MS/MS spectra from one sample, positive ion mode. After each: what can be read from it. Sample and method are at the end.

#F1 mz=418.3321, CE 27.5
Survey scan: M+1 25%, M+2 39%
(58.0660,791) = C3H8N+
(81.0706,39) = C6H9+
(84.0815,41) = C5H10N+
(123.1172,235) = C9H15+
(140.1436,198) = C9H18N+
(201.1124,61)
(418.3324,1000) = C26H44NO3+ precursor
Annotation: C26H44NO3+; most likely C26H43NO3 as [M+H]+. No structure assigned. Eluted at 64 s.
Possible structures for C26H43NO3 [M+H]+ (probability): CC1(C)CC(OC(=O)CCc2cc(C(C)(C)C)c(O)c(C(C)(C)C)c2)CC(C)(C)N1, p=45%; CC1(C)CC(OC(=O)CC(c2ccc(O)c(C(C)(C)C)c2)C(C)(C)C)CC(C)(C)N1, p=4%; CC(C(=O)OC1CC(C)(C)NC(C)(C)C1)c1cc(C(C)(C)C)c(O)c(C(C)(C)C)c1, p=4%; other, p=47%

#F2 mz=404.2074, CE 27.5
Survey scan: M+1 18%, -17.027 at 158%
(52.9788,48)
(58.0659,80)
(62.0839,41)
(69.0342,111) = C4H5O+
(83.0498,53) = C5H7O+
(83.0863,62) = C6H11+
(87.0448,45) = C4H7O2+
(89.0603,56)
(90.9774,77)
(96.9625,127)
(96.9657,94)
(105.0704,1000) = C8H9+
(111.0445,94) = C6H7O2+
(119.0494,92) = C8H7O+
(121.0651,366) = C8H9O+
(123.1172,81) = C9H15+
(124.1200,43)
(127.1122,56) = C8H15O+
(129.0549,135) = C6H9O3+
(135.1169,72) = C10H15+
(147.0656,71) = C6H11O4+
(164.9207,177)
(219.1745,125) = C15H23O+ loss of C7H7NO5
(266.1756,65) = C15H24NO3+ loss of C7H6O3
(386.2112,81)
(404.2029,241)
Annotation: C22H30NO6+; most likely C22H26O6 as [M+NH4]+. No structure assigned. Eluted at 64 s.
Possible structures for C22H26O6 [M+NH4]+ (probability): Cc1ccc(C2OC3COC(c4ccc(C)cc4)OC3C(C(O)CO)O2)cc1, p=47%; Cc1ccc(C2OCC(C(O)C(O)C3COC(c4ccc(C)cc4)O3)O2)cc1, p=9%; Cc1ccccc1C1OC2COC(c3ccccc3C)OC2C(C(O)CO)O1, p=4%; Cc1ccc(C2OCC(C3OC(c4ccc(C)cc4)OC3C(O)CO)O2)cc1, p=3%; other, p=37%

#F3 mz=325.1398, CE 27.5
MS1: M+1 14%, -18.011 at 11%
(72.0452,276) = C3H6NO+
(107.0497,106) = C7H7O+
(141.0661,61) = C6H9N2O2+ loss of C9H12O4
(159.0767,1000) = C6H11N2O3+ loss of C9H10O3
Annotation: Ion formula probably C15H21N2O6+. Eluted at 68 s.

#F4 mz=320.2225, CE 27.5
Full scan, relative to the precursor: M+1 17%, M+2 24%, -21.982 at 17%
(57.0708,67) = C4H9+
(88.0400,107) = C3H6NO2+
(163.1120,51) = C11H15O+ loss of C8H15NO2
(177.1278,115) = C12H17O+ loss of C7H13NO2
(233.1904,1000) = C16H25O+ loss of C3H5NO2
(278.2119,69) = C17H28NO2+ loss of C2H2O
Annotation: The ion is C19H30NO3+. Eluted at 63 s.

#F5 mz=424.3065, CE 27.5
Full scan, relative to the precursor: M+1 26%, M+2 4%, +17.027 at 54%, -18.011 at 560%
(58.0660,64) = C3H8N+
(62.0609,42) = C2H8NO+
(81.0706,57) = C6H9+
(102.0919,1000) = C5H12NO+
(123.1172,240) = C9H15+
(128.1074,44) = C7H14NO+
(184.1699,42) = C11H22NO+
(324.2173,119)
(424.3064,282) = C24H42NO5+ precursor
Annotation: The ion is C24H42NO5+. Eluted at 58 s.

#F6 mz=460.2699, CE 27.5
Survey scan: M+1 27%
(119.0859,1000) = C9H11+
(135.0807,266) = C9H11O+
Annotation: Formula only (level 4): ion C26H38NO6+; adduct uncertain. Eluted at 65 s.

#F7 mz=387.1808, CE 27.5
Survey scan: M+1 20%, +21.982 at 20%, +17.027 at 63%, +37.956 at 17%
(105.0705,1000) = C8H9+
Annotation: The ion is C22H27O6+. Eluted at 63 s.

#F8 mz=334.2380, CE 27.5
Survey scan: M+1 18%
(65.8874,88)
(102.0919,48) = C5H12NO+
(116.0711,225) = C5H10NO2+
(123.1173,45) = C9H15+
(219.1748,1000) = C15H23O+ loss of C5H9NO2
(228.2326,89)
(254.2289,105)
(334.2366,55) = C20H32NO3+ precursor
Annotation: C20H32NO3+; most likely C20H31NO3 as [M+H]+. No structure assigned. Eluted at 58 s.
Possible structures for C20H31NO3 [M+H]+ (probability): CC(C)(C)c1cc(CN2CCCC2C(=O)O)cc(C(C)(C)C)c1O (in silico), p=17%; CC(C)(C)c1cc(CN2CCCC2C(=O)O)c(O)c(C(C)(C)C)c1, p=4%; other, p=79%

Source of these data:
Species: Homo sapiens
Acquired on: Thermo Q Exactive Orbitrap
This injection: material: adipose tissue; extract: acetonitrile phase (polar lipids); clinical group: healthy; extraction phase: ACN; chromatography: Reversed phase; Thermo Accucore C18 (150 x 2.1mm,2.6um); sample source: Abdominal WAT
Project: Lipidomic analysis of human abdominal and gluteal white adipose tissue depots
